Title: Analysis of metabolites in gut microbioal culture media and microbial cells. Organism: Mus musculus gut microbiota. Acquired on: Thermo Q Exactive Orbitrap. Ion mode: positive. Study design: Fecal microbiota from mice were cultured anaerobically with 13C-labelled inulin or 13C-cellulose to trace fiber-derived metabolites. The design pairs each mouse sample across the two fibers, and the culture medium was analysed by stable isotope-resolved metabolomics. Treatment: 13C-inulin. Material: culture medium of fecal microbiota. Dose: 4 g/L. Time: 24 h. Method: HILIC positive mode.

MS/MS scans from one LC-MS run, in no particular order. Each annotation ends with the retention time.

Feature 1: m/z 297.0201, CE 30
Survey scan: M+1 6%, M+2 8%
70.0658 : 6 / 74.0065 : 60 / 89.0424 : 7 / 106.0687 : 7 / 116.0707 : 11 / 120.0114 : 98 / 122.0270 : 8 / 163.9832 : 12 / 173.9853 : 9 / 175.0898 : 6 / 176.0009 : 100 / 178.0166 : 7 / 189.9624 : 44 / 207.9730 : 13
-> Ion C8H13N2O6S2+, likely [M+H]+ of C8H12N2O6S2; structure open. RT = 660 s.
Assigned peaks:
m/z 207.9730 C5H6NO4S2+ (loss of C3H7NO2)
m/z 189.9624 C5H4NO3S2+ (loss of C3H9NO3)
m/z 178.0166 C5H8NO4S+ (loss of C3H5NO2S)
m/z 176.0009 C5H6NO4S+ (loss of C3H7NO2S)
m/z 173.9853 C5H4NO4S+ (loss of C3H9NO2S)
m/z 163.9832 C4H6NO2S2+ (loss of C4H7NO4)
m/z 122.0270 C3H8NO2S+ (loss of C5H5NO4S)
m/z 120.0114 C3H6NO2S+ (loss of C5H7NO4S)
m/z 116.0707 C5H10NO2+ (loss of C3H3NO4S2)
m/z 89.0424 C4H9S+
m/z 74.0065 C2H4NS+
m/z 70.0658 C4H8N+

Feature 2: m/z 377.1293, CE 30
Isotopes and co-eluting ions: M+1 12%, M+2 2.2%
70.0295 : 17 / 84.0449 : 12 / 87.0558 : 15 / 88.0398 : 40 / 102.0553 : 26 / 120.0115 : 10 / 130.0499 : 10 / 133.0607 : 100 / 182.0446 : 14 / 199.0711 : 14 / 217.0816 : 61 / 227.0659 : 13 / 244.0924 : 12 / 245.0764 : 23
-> Ion C13H21N4O9+, likely [M+H]+ of C13H20N4O9; structure open. RT = 707 s.
Assigned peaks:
m/z 245.0764 C9H13N2O6+ (loss of C4H8N2O3)
m/z 244.0924 C9H14N3O5+ (loss of C4H7NO4)
m/z 227.0659 C9H11N2O5+ (loss of C4H10N2O4)
m/z 217.0816 C8H13N2O5+ (loss of C5H8N2O4)
m/z 199.0711 C8H11N2O4+ (loss of C5H10N2O5)
m/z 182.0446 C8H8NO4+ (loss of C5H13N3O5)
m/z 133.0607 C4H9N2O3+
m/z 130.0499 C5H8NO3+
m/z 102.0553 C4H8NO2+
m/z 88.0398 C3H6NO2+
m/z 87.0558 C3H7N2O+
m/z 84.0449 C4H6NO+
m/z 70.0295 C3H4NO+
Chance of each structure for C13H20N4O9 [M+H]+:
0.46 Asp-Glu-Asn, NC(=O)CC(NC(=O)C(CCC(=O)O)NC(=O)C(N)CC(=O)O)C(=O)O
0.03 Glu-Asp-Asn, NC(=O)CC(NC(=O)C(CC(=O)O)NC(=O)C(N)CCC(=O)O)C(=O)O
0.51 other

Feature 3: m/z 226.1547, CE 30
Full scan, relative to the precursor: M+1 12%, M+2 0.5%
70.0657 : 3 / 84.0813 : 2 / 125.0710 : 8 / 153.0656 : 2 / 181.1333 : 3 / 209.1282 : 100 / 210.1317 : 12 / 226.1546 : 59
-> The ion is C11H20N3O2+. RT = 701 s.
Assigned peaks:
m/z 226.1546 precursor
m/z 209.1282 C11H17N2O2+ (loss of NH3)
m/z 125.0710 C6H9N2O+ (loss of C5H11NO)

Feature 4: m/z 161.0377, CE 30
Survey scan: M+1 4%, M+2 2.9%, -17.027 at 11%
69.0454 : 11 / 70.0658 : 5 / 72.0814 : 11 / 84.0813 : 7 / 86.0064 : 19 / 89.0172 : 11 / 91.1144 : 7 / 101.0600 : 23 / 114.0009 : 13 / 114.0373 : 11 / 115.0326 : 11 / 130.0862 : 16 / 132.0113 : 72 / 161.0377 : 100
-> The ion is C5H9N2O2S+. RT = 683 s.
Assigned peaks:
m/z 161.0377 precursor
m/z 132.0113 C4H6NO2S+ (loss of CH3N)
m/z 115.0326 C4H7N2S+ (loss of CH2O2)
m/z 114.0009 C4H4NOS+ (loss of CH5NO)
m/z 101.0600 C5H9O2+ (loss of N2S)
m/z 89.0172 C2H5N2S+ (loss of C3H4O2)
m/z 86.0064 C3H4NS+ (loss of C2H5NO2)
m/z 70.0658 C4H8N+ (loss of CHNO2S)
m/z 69.0454 C3H5N2+ (loss of C2H4O2S)

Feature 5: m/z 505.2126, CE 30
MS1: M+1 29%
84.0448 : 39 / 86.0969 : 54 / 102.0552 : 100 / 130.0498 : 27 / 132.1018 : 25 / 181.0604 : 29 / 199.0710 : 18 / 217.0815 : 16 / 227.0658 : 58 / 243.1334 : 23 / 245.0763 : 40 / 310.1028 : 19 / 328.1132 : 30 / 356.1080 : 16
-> Ion C20H33N4O11+, likely [M+H]+ of C20H32N4O11; structure open. RT = 686 s.
Assigned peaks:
m/z 356.1080 C14H18N3O8+ (loss of C6H15NO3)
m/z 328.1132 C13H18N3O7+ (loss of C7H15NO4)
m/z 310.1028 C13H16N3O6+ (loss of C7H17NO5)
m/z 245.0763 C9H13N2O6+
m/z 243.1334 C11H19N2O4+
m/z 227.0658 C9H11N2O5+
m/z 217.0815 C8H13N2O5+
m/z 199.0710 C8H11N2O4+
m/z 181.0604 C8H9N2O3+
m/z 132.1018 C6H14NO2+
m/z 130.0498 C5H8NO3+
m/z 102.0552 C4H8NO2+
m/z 86.0969 C5H12N+
m/z 84.0448 C4H6NO+

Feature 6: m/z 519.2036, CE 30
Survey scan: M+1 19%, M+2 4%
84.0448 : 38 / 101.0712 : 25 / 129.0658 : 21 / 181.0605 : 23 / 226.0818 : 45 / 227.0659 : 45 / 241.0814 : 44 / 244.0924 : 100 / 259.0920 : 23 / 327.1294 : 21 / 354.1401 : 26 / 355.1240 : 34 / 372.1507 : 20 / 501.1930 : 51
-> Ion C19H31N6O11+, likely [M+H]+ of C19H30N6O11; structure open. RT = 714 s.
Assigned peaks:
m/z 501.1930 C19H29N6O10+ (loss of H2O)
m/z 259.0920 C10H15N2O6+
m/z 244.0924 C9H14N3O5+
m/z 241.0814 C10H13N2O5+
m/z 227.0659 C9H11N2O5+
m/z 226.0818 C9H12N3O4+
m/z 181.0605 C8H9N2O3+
m/z 129.0658 C5H9N2O2+
m/z 101.0712 C4H9N2O+
m/z 84.0448 C4H6NO+

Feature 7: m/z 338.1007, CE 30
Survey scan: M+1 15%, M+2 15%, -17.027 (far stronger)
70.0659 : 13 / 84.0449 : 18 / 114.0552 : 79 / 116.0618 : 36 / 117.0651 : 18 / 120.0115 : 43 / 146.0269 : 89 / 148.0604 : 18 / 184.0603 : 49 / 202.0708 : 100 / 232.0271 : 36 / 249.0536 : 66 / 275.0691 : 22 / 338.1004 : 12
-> The ion is C11H20N3O7S+. This ion alone may not settle the call. RT = 703 s.
Assigned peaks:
m/z 338.1004 precursor
m/z 275.0691 C10H15N2O5S+ (loss of CH5NO2)
m/z 249.0536 C8H13N2O5S+ (loss of C3H7NO2)
m/z 232.0271 C8H10NO5S+ (loss of C3H10N2O2)
m/z 202.0708 C8H12NO5+ (loss of C3H8N2O2S)
m/z 184.0603 C8H10NO4+ (loss of C3H10N2O3S)
m/z 148.0604 C5H10NO4+ (loss of C6H10N2O3S)
m/z 146.0269 C5H8NO2S+ (loss of C6H12N2O5)
m/z 120.0115 C3H6NO2S+
m/z 116.0618 C9H8+•
m/z 114.0552 C5H8NO2+
m/z 84.0449 C4H6NO+
m/z 70.0659 C4H8N+

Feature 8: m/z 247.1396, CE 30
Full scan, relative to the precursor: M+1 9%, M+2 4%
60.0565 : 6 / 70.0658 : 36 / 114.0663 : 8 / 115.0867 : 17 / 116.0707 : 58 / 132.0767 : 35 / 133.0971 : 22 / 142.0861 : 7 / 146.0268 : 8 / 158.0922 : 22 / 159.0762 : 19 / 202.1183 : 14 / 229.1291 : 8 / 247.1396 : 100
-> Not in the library, but it fragments like Targinine (CNC(=N)NCCCC(N)C(=O)O) offset by +58.0055 = +C2H2O2. That gives C9H18N4O4 ([M+H]+). The scaffold is a hypothesis. RT = 673 s.
Assigned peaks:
m/z 247.1396 precursor
m/z 229.1291 C9H17N4O3+ (loss of H2O)
m/z 202.1183 C8H16N3O3+ (loss of CH3NO)
m/z 158.0922 C6H12N3O2+ (loss of C3H7NO2)
m/z 133.0971 C5H13N2O2+ (loss of C4H6N2O2)
m/z 132.0767 C4H10N3O2+ (loss of C5H9NO2)
m/z 116.0707 C5H10NO2+ (loss of C4H9N3O2)
m/z 115.0867 C5H11N2O+ (loss of C4H8N2O3)
m/z 70.0658 C4H8N+ (loss of C5H11N3O4)

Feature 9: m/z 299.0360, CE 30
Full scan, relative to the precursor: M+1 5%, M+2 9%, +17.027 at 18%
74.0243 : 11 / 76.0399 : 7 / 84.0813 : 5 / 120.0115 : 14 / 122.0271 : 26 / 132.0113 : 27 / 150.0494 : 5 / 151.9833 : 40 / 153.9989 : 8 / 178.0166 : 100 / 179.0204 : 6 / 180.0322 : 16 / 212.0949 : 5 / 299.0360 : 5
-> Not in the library, but it fragments like a known compound (CC(NC(CSSCC(N)C(=O)O)C(=O)O)C(=O)O) offset by -14.0157 = -CH2. That gives C8H14N2O6S2 ([M+H]+). Probably one CH2 fewer (demethylated form or lower homolog); the site is not known. The formula is firmer than the structure. RT = 684 s.
Assigned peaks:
m/z 299.0360 precursor
m/z 180.0322 C5H10NO4S+ (loss of C3H5NO2S)
m/z 178.0166 C5H8NO4S+ (loss of C3H7NO2S)
m/z 153.9989 C3H8NO2S2+ (loss of C5H7NO4)
m/z 151.9833 C3H6NO2S2+ (loss of C5H9NO4)
m/z 132.0113 C4H6NO2S+ (loss of C4H9NO4S)
m/z 122.0271 C3H8NO2S+ (loss of C5H7NO4S)
m/z 120.0115 C3H6NO2S+ (loss of C5H9NO4S)
m/z 76.0399 C2H6NO2+
m/z 74.0243 C2H4NO2+

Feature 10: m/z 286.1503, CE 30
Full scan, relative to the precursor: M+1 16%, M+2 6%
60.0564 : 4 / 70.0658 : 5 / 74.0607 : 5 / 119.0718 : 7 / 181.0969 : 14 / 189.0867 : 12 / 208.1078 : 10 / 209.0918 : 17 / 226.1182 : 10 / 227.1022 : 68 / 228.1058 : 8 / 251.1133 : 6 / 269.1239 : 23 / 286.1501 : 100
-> Ion C11H20N5O4+, likely [M+H]+ of C11H19N5O4; structure open. Class: Carboxylic acids and derivatives. RT = 681 s.
Assigned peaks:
m/z 286.1501 precursor
m/z 269.1239 C11H17N4O4+ (loss of NH3)
m/z 251.1133 C11H15N4O3+ (loss of H2O + NH3)
m/z 227.1022 C10H15N2O4+ (loss of CH5N3)
m/z 226.1182 C10H16N3O3+ (loss of CH4N2O)
m/z 209.0918 C10H13N2O3+ (loss of CH7N3O)
m/z 208.1078 C10H14N3O2+ (loss of CH6N2O2)
m/z 189.0867 C7H13N2O4+ (loss of C4H7N3)
m/z 181.0969 C9H13N2O2+ (loss of C2H7N3O2)
m/z 74.0607 C3H8NO+
m/z 70.0658 C4H8N+
Chance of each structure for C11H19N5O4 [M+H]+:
0.50 cyclo(L-arginyl-glutamyl), N=C(N)NCCCC1NC(=O)C(CCC(=O)O)NC1=O
0.03 NC(N)=NCCCC(NC(=O)C1CCC(=O)N1)C(=O)O
0.47 other

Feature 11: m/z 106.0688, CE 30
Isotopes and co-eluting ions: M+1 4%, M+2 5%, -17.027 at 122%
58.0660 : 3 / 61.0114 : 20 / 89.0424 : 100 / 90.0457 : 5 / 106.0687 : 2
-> The ion is C4H12NS+. RT = 658 s.
Assigned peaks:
m/z 106.0687 precursor
m/z 89.0424 C4H9S+ (loss of NH3)
m/z 61.0114 C2H5S+ (loss of C2H7N)

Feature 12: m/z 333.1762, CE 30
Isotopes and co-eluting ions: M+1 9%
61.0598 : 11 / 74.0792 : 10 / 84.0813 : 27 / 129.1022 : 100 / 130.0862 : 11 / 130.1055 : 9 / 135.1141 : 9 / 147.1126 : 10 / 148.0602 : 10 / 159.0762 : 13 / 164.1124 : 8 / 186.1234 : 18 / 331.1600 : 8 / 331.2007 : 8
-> Ion C13H25N4O6+, likely [M+H]+ of C13H24N4O6; structure open. RT = 680 s.
Assigned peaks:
m/z 186.1234 C8H16N3O2+ (loss of C5H9NO4)
m/z 159.0762 C6H11N2O3+ (loss of C7H14N2O3)
m/z 148.0602 C5H10NO4+ (loss of C8H15N3O2)
m/z 147.1126 C6H15N2O2+ (loss of C7H10N2O4)
m/z 130.0862 C6H12NO2+
m/z 129.1022 C6H13N2O+
m/z 84.0813 C5H10N+

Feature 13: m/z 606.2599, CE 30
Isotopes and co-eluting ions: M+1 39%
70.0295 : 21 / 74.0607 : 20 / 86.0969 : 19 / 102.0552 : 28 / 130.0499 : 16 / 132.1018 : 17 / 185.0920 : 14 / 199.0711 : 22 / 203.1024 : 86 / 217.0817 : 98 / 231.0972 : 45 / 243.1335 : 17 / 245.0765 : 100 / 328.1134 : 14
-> Ion C24H40N5O13+, likely [M+H]+ of C24H39N5O13; structure open. RT = 697 s.
Assigned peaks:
m/z 328.1134 C13H18N3O7+
m/z 245.0765 C9H13N2O6+
m/z 243.1335 C11H19N2O4+
m/z 231.0972 C9H15N2O5+
m/z 217.0817 C8H13N2O5+
m/z 203.1024 C8H15N2O4+
m/z 199.0711 C8H11N2O4+
m/z 185.0920 C8H13N2O3+
m/z 132.1018 C6H14NO2+
m/z 130.0499 C5H8NO3+
m/z 102.0552 C4H8NO2+
m/z 86.0969 C5H12N+
m/z 74.0607 C3H8NO+
m/z 70.0295 C3H4NO+

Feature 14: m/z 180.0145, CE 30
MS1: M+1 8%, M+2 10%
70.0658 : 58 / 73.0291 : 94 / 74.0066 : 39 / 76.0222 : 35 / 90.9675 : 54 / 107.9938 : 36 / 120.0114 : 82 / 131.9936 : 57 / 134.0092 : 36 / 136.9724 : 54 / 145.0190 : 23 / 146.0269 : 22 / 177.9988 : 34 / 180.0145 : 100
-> Tentative composition C5H10NO2S2+. RT = 690 s.
Assigned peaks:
m/z 180.0145 precursor
m/z 146.0269 C5H8NO2S+ (loss of H2S)
m/z 136.9724 C3H5O2S2+ (loss of C2H5N)
m/z 134.0092 C4H8NS2+ (loss of CH2O2)
m/z 131.9936 C4H6NS2+ (loss of CH4O2)
m/z 120.0114 C3H6NO2S+ (loss of C2H4S)
m/z 107.9938 C2H6NS2+ (loss of C3H4O2)
m/z 90.9675 C2H3S2+ (loss of C3H7NO2)
m/z 76.0222 C2H6NS+ (loss of C3H4O2S)
m/z 74.0066 C2H4NS+ (loss of C3H6O2S)
m/z 73.0291 C3H5O2+ (loss of C2H5NS2)
m/z 70.0658 C4H8N+ (loss of CH2O2S2)

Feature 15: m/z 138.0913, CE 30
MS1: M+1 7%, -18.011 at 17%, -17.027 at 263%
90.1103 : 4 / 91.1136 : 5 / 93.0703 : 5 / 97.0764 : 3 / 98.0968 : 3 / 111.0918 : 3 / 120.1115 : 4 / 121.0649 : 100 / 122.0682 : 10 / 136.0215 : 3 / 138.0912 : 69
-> The ion is C8H12NO+. RT = 713 s.
Assigned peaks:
m/z 138.0912 precursor
m/z 121.0649 C8H9O+ (loss of NH3)
m/z 93.0703 C7H9+ (loss of CH3NO)

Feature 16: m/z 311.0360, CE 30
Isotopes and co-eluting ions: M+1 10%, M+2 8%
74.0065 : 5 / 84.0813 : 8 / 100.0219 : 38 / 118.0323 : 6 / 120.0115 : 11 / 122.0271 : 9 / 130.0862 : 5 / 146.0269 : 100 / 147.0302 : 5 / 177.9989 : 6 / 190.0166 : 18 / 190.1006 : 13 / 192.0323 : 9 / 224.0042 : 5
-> Ion C9H15N2O6S2+, likely [M+H]+ of C9H14N2O6S2; structure open. Class: Carboxylic acids and derivatives. RT = 706 s.
Assigned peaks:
m/z 224.0042 C6H10NO4S2+ (loss of C3H5NO2)
m/z 192.0323 C6H10NO4S+ (loss of C3H5NO2S)
m/z 190.0166 C6H8NO4S+ (loss of C3H7NO2S)
m/z 177.9989 C5H8NO2S2+ (loss of C4H7NO4)
m/z 146.0269 C5H8NO2S+ (loss of C4H7NO4S)
m/z 130.0862 C6H12NO2+ (loss of C3H3NO4S2)
m/z 122.0271 C3H8NO2S+ (loss of C6H7NO4S)
m/z 120.0115 C3H6NO2S+ (loss of C6H9NO4S)
m/z 118.0323 C4H8NOS+ (loss of C5H7NO5S)
m/z 100.0219 C4H6NS+
m/z 84.0813 C5H10N+
m/z 74.0065 C2H4NS+
Chance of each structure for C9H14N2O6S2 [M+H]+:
0.11 NC(CSCC1(C(=O)O)NC(C(=O)O)CS1)C(=O)O (in silico)
0.05 CC(=O)C(=O)C(SSCC(N)C(=O)O)C(N)C(=O)O
0.05 NC(CSC=C(SCC(N)C(=O)O)C(=O)O)C(=O)O (in silico)
0.79 other

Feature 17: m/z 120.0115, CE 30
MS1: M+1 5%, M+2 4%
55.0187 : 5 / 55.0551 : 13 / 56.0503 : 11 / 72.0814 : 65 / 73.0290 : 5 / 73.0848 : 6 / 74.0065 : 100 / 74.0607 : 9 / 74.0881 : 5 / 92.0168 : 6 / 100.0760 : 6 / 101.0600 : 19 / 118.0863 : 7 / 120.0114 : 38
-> The ion is C3H6NO2S+. May be an in-source fragment. RT = 659 s.
Assigned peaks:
m/z 120.0114 precursor
m/z 92.0168 C2H6NOS+ (loss of CO)
m/z 74.0065 C2H4NS+ (loss of CH2O2)
m/z 73.0290 C3H5O2+ (loss of HNS)
m/z 56.0503 C3H6N+ (loss of O2S)
m/z 55.0187 C3H3O+ (loss of H3NOS)

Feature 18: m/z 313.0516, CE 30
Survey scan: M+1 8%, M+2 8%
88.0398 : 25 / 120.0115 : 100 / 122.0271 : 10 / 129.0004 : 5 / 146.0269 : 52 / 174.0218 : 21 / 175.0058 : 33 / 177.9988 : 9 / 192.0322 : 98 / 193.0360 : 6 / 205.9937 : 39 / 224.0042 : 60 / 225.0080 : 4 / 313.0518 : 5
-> Ion C9H17N2O6S2+, likely [M+H]+ of C9H16N2O6S2; structure open. RT = 717 s.
Assigned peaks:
m/z 313.0518 precursor
m/z 224.0042 C6H10NO4S2+ (loss of C3H7NO2)
m/z 205.9937 C6H8NO3S2+ (loss of C3H9NO3)
m/z 192.0322 C6H10NO4S+ (loss of C3H7NO2S)
m/z 177.9988 C5H8NO2S2+ (loss of C4H9NO4)
m/z 175.0058 C6H7O4S+ (loss of C3H10N2O2S)
m/z 174.0218 C6H8NO3S+ (loss of C3H9NO3S)
m/z 146.0269 C5H8NO2S+ (loss of C4H9NO4S)
m/z 129.0004 C5H5O2S+ (loss of C4H12N2O4S)
m/z 122.0271 C3H8NO2S+ (loss of C6H9NO4S)
m/z 120.0115 C3H6NO2S+ (loss of C6H11NO4S)
m/z 88.0398 C3H6NO2+

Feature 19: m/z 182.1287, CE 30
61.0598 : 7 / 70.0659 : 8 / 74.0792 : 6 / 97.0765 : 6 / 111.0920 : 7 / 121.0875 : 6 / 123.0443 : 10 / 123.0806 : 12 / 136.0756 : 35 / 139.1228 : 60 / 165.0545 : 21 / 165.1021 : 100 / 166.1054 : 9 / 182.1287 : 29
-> The ion is C9H16N3O+. RT = 705 s.
Assigned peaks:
m/z 182.1287 precursor
m/z 165.1021 C9H13N2O+ (loss of NH3)
m/z 139.1228 C8H15N2+ (loss of HNCO)
m/z 136.0756 C8H10NO+ (loss of CH6N2)
m/z 123.0806 C8H11O+ (loss of CH5N3)
m/z 111.0920 C6H11N2+ (loss of C3H5NO)
m/z 97.0765 C5H9N2+ (loss of C4H7NO)
m/z 70.0659 C4H8N+ (loss of C5H8N2O)

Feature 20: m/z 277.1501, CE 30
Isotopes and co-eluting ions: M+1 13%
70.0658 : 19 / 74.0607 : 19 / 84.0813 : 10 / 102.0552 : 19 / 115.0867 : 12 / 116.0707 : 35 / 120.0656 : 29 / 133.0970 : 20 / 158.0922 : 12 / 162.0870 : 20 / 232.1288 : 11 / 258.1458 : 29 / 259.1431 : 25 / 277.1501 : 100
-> Ion C10H21N4O5+, likely [M+H]+ of C10H20N4O5; structure open. Class: Carboxylic acids and derivatives. RT = 696 s.
Assigned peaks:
m/z 277.1501 precursor
m/z 232.1288 C9H18N3O4+ (loss of CH3NO)
m/z 162.0870 C5H12N3O3+ (loss of C5H9NO2)
m/z 158.0922 C6H12N3O2+ (loss of C4H9NO3)
m/z 133.0970 C5H13N2O2+ (loss of C5H8N2O3)
m/z 120.0656 C4H10NO3+ (loss of C6H11N3O2)
m/z 116.0707 C5H10NO2+ (loss of C5H11N3O3)
m/z 115.0867 C5H11N2O+ (loss of C5H10N2O4)
m/z 102.0552 C4H8NO2+ (loss of C6H13N3O3)
m/z 84.0813 C5H10N+ (loss of C5H11N3O5)
m/z 74.0607 C3H8NO+
m/z 70.0658 C4H8N+
Chance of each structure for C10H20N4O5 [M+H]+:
0.21 CC(O)C(NC(N)=NCCCC(N)C(=O)O)C(=O)O (in silico)
0.79 other

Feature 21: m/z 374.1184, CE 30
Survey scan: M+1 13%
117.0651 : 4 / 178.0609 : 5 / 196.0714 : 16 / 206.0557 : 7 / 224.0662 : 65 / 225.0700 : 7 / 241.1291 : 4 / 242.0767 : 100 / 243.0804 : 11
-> Ion C14H20N3O9+, likely [M+H]+ of C14H19N3O9; structure open. RT = 660 s.
Assigned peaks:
m/z 242.0767 C9H12N3O5+ (loss of C5H8O4)
m/z 224.0662 C9H10N3O4+ (loss of C5H10O5)
m/z 206.0557 C9H8N3O3+ (loss of C5H12O6)
m/z 196.0714 C8H10N3O3+ (loss of C6H10O6)
m/z 178.0609 C8H8N3O2+ (loss of C6H12O7)
Chance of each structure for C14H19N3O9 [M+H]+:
0.18 O=C(O)CCC(Nc1ccn(C2OC(CO)C(O)C2O)c(=O)n1)C(=O)O (in silico)
0.82 other

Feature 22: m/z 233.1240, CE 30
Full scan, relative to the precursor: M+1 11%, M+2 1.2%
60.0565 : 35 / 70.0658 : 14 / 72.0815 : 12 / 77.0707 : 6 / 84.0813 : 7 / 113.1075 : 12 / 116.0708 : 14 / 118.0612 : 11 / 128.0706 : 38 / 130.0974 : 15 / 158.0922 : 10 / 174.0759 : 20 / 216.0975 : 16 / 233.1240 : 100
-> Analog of Octopine (CC(NC(CCCN=C(N)N)C(=O)O)C(=O)O); mass difference -14.0157, -CH2. That gives C8H16N4O4 ([M+H]+). Most simply one CH2 fewer (demethylated form or lower homolog), position undetermined. The scaffold is a hypothesis. RT = 714 s.
Assigned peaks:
m/z 233.1240 precursor
m/z 216.0975 C8H14N3O4+ (loss of NH3)
m/z 174.0759 C7H12NO4+ (loss of CH5N3)
m/z 158.0922 C6H12N3O2+ (loss of C2H5NO2)
m/z 130.0974 C5H12N3O+ (loss of C3H5NO3)
m/z 128.0706 C6H10NO2+ (loss of C2H7N3O2)
m/z 116.0708 C5H10NO2+ (loss of C3H7N3O2)
m/z 84.0813 C5H10N+ (loss of C3H7N3O4)
m/z 72.0815 C4H10N+ (loss of C4H7N3O4)
m/z 70.0658 C4H8N+ (loss of C4H9N3O4)

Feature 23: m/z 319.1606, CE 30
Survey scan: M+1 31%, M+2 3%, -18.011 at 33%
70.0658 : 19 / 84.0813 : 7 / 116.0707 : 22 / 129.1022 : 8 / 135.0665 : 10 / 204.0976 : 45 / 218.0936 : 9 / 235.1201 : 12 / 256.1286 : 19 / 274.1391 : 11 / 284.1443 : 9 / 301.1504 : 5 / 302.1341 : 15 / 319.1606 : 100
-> Ion C12H23N4O6+, likely [M+H]+ of C12H22N4O6; structure open. Class: Carboxylic acids and derivatives. RT = 685 s.
Assigned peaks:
m/z 319.1606 precursor
m/z 302.1341 C12H20N3O6+ (loss of NH3)
m/z 301.1504 C12H21N4O5+ (loss of H2O)
m/z 274.1391 C11H20N3O5+ (loss of CH3NO)
m/z 256.1286 C11H18N3O4+ (loss of CH5NO2)
m/z 235.1201 C11H15N4O2+ (loss of CH8O4)
m/z 204.0976 C7H14N3O4+ (loss of C5H9NO2)
m/z 135.0665 C6H7N4+ (loss of C6H16O6)
m/z 129.1022 C6H13N2O+ (loss of C6H10N2O5)
m/z 116.0707 C5H10NO2+
m/z 84.0813 C5H10N+
m/z 70.0658 C4H8N+

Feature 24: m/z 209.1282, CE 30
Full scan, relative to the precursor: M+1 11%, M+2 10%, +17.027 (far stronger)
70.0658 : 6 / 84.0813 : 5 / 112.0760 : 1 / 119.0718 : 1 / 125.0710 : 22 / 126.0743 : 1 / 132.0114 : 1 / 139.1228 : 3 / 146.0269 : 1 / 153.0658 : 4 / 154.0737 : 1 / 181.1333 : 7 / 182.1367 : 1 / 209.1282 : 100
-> The ion is C11H17N2O2+. Class: Carboxylic acids and derivatives. RT = 697 s.
Assigned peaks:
m/z 209.1282 precursor
m/z 181.1333 C10H17N2O+ (loss of CO)
m/z 153.0658 C7H9N2O2+ (loss of C4H8)
m/z 139.1228 C8H15N2+ (loss of C3H2O2)
m/z 125.0710 C6H9N2O+ (loss of C5H8O)
m/z 112.0760 C6H10NO+ (loss of C5H7NO)
m/z 84.0813 C5H10N+ (loss of C6H7NO2)
m/z 70.0658 C4H8N+ (loss of C7H9NO2)

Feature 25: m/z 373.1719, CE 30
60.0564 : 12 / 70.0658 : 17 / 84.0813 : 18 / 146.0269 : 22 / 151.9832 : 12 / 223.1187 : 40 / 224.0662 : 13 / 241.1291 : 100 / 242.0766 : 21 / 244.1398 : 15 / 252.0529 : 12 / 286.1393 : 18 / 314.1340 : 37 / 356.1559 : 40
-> Ion C15H25N4O7+, likely [M+H]+ of C15H24N4O7; structure open. RT = 669 s.
Assigned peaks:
m/z 314.1340 C13H20N3O6+ (loss of C2H5NO)
m/z 286.1393 C12H20N3O5+ (loss of C3H5NO2)
m/z 242.0766 C9H12N3O5+ (loss of C6H13NO2)
m/z 241.1291 C10H17N4O3+ (loss of C5H8O4)
m/z 224.0662 C9H10N3O4+ (loss of C6H15NO3)
m/z 151.9832 C2H2NO7+
m/z 84.0813 C5H10N+
m/z 70.0658 C4H8N+

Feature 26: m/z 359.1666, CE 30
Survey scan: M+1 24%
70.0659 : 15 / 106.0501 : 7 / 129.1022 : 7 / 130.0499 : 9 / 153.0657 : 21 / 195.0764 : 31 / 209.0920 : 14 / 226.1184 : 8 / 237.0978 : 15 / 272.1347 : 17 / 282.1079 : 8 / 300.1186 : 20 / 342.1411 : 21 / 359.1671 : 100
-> Ion C13H23N6O6+, likely [M+H]+ of C13H22N6O6; structure open. RT = 715 s.
Assigned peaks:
m/z 359.1671 precursor
m/z 342.1411 C13H20N5O6+ (loss of NH3)
m/z 300.1186 C12H18N3O6+ (loss of CH5N3)
m/z 282.1079 C12H16N3O5+ (loss of CH7N3O)
m/z 272.1347 C10H18N5O4+ (loss of C3H5NO2)
m/z 237.0978 C10H13N4O3+ (loss of C3H10N2O3)
m/z 226.1184 C10H16N3O3+ (loss of C3H7N3O3)
m/z 209.0920 C10H13N2O3+ (loss of C3H10N4O3)
m/z 195.0764 C9H11N2O3+ (loss of C4H12N4O3)
m/z 153.0657 C7H9N2O2+
m/z 130.0499 C5H8NO3+
m/z 129.1022 C6H13N2O+
m/z 106.0501 C3H8NO3+
m/z 70.0659 C4H8N+
Chance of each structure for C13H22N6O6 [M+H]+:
0.12 NC(N)=NCCCC1NC(=O)C(CC(=O)NC(CO)C(=O)O)NC1=O (in silico)
0.88 other

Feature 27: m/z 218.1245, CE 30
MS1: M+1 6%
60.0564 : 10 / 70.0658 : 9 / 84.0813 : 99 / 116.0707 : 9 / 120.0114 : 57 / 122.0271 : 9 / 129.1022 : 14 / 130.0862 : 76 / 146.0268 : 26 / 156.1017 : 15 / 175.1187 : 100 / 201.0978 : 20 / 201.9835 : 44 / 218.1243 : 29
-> Ion C7H16N5O3+, likely [M+H]+ of C7H15N5O3; structure open. Class: Carboxylic acids and derivatives. RT = 666 s.
Assigned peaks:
m/z 218.1243 precursor
m/z 201.0978 C7H13N4O3+ (loss of NH3)
m/z 175.1187 C6H15N4O2+ (loss of HNCO)
m/z 129.1022 C6H13N2O+ (loss of CH3N3O2)
m/z 116.0707 C5H10NO2+ (loss of C2H6N4O)
m/z 84.0813 C5H10N+ (loss of C2H6N4O3)
m/z 70.0658 C4H8N+ (loss of C3H8N4O3)

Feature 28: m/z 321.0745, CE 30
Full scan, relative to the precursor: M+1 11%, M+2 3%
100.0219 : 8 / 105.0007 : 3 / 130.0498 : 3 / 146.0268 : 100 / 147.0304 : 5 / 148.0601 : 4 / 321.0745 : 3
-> Ion C11H17N2O7S+, likely [M+H]+ of C11H16N2O7S; structure open. Class: Carboxylic acids and derivatives. RT = 705 s.
Assigned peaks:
m/z 321.0745 precursor
m/z 148.0601 C5H10NO4+ (loss of C6H7NO3S)
m/z 146.0268 C5H8NO2S+ (loss of C6H9NO5)
m/z 100.0219 C4H6NS+
Chance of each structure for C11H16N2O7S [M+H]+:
0.11 CC1(C(=O)NC(CCC(=O)O)C(=O)O)NC(C(=O)O)CS1 (in silico)
0.06 O=C(O)CCC(NC(=O)C1CSCC(C(=O)O)N1)C(=O)O (in silico)
0.83 other

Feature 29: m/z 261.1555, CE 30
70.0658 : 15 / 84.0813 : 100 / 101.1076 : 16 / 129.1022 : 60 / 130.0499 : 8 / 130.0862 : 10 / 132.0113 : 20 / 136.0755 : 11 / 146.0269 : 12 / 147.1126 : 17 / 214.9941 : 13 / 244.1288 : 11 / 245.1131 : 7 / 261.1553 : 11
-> Tentative composition C10H21N4O4+. RT = 710 s.
Assigned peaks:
m/z 261.1553 precursor
m/z 244.1288 C10H18N3O4+ (loss of NH3)
m/z 147.1126 C6H15N2O2+ (loss of C4H6N2O2)
m/z 136.0755 C8H10NO+ (loss of C2H11N3O3)
m/z 130.0862 C6H12NO2+ (loss of C4H9N3O2)
m/z 130.0499 C5H8NO3+ (loss of C5H13N3O)
m/z 129.1022 C6H13N2O+ (loss of C4H8N2O3)
m/z 101.1076 C5H13N2+ (loss of C5H8N2O4)
m/z 84.0813 C5H10N+ (loss of C5H11N3O4)
m/z 70.0658 C4H8N+ (loss of C6H13N3O4)
Chance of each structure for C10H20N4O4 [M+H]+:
0.05 Lys-Asn, NCCCCC(N)C(=O)NC(CC(N)=O)C(=O)O
0.04 glycylglycyllysine, NCCCCC(NC(=O)CNC(=O)CN)C(=O)O
0.04 Asparaginyl-Lysine, NCCCCC(NC(=O)C(N)CC(N)=O)C(=O)O
0.87 other

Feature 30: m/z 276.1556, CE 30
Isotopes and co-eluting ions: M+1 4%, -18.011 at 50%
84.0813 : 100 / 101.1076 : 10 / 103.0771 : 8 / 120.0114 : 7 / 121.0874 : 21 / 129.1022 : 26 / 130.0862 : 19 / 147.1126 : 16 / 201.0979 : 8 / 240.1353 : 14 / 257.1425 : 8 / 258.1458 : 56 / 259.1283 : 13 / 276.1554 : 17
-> Ion C11H22N3O5+, likely [M+H]+ of C11H21N3O5; structure open. Class: Carboxylic acids and derivatives. RT = 664 s.
Assigned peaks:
m/z 276.1554 precursor
m/z 259.1283 C11H19N2O5+ (loss of NH3)
m/z 258.1458 C11H20N3O4+ (loss of H2O)
m/z 240.1353 C11H18N3O3+ (loss of 2 H2O)
m/z 147.1126 C6H15N2O2+ (loss of C5H7NO3)
m/z 130.0862 C6H12NO2+ (loss of C5H10N2O3)
m/z 129.1022 C6H13N2O+ (loss of C5H9NO4)
m/z 101.1076 C5H13N2+ (loss of C6H9NO5)
m/z 84.0813 C5H10N+ (loss of C6H12N2O5)
Chance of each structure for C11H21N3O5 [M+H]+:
0.18 gamma-Glutamyllysine, NCCCCC(NC(=O)CCC(N)C(=O)O)C(=O)O
0.10 lysylglutamic acid, NCCCCC(N)C(=O)NC(CCC(=O)O)C(=O)O
0.72 other
